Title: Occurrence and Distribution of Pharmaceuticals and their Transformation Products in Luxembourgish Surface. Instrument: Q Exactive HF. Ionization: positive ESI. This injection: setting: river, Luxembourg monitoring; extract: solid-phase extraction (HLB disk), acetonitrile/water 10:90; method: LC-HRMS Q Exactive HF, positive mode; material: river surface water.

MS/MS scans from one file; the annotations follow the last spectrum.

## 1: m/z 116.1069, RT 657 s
56.0496 (365) [C3H6N+ (C3H8O lost)] 57.0700 (75) [C4H9+ (C2H5NO lost)] 60.0445 (1000) [C2H6NO+ (C4H8 lost)] 70.0651 (107) [C4H8N+ (C2H6O lost)] 71.0492 (177) [C4H7O+ (C2H7N lost)] 71.0854 (27) 72.0444 (31) 72.0807 (68) [C4H10N+ (C2H4O lost)] 74.0599 (46) [C3H8NO+ (C3H6 lost)] 74.0964 (161) [C4H12N+ (C2H2O lost)] 84.0444 (702) 88.0757 (482) [C4H10NO+ (C2H4 lost)] 99.0442 (86) 116.1069 (562) [precursor]
## 2: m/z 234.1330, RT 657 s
104.0707 (101) 111.0440 (105) [C6H7O2+] 111.9262 (84) 126.0525 (191) 130.9773 (942) 139.8573 (70) 155.0703 (232) [C8H11O3+ (C2H9NO2 lost)] 173.0808 (462) [C8H13O4+ (C2H7NO lost)] 182.9672 (71) 199.0968 (92) [C10H15O4+ (H2O + NH3 lost)] 213.8285 (80) 216.1021 (96) 216.1375 (139) 217.1068 (1000) [C10H17O5+ (NH3 lost)]
## 3: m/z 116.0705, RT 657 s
56.0496 (323) [C3H6N+ (C2H4O2 lost)] 57.0700 (77) [C4H9+ (CHNO2 lost)] 60.0445 (1000) [C2H6NO+ (C3H4O lost)] 70.0651 (120) [C4H8N+ (CH2O2 lost)] 71.0491 (178) [C4H7O+ (CH3NO lost)] 72.0445 (33) 72.0807 (46) [C4H10N+ (CO2 lost)] 74.0600 (62) [C3H8NO+ (C2H2O lost)] 74.0964 (130) 84.0443 (672) [C4H6NO+ (CH4O lost)] 88.0757 (477) [C4H10NO+ (CO lost)] 98.0601 (34) 99.0440 (78) [C5H7O2+ (NH3 lost)] 116.0705 (439) [precursor]

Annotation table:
1 (116.1069): The ion is C6H14NO+.
2 (234.1330): The ion is C10H20NO5+. Another ion of the same compound would help confirm this.
3 (116.0705): C5H10NO2+; most likely C5H9NO2 as [M+H]+. No structure assigned.
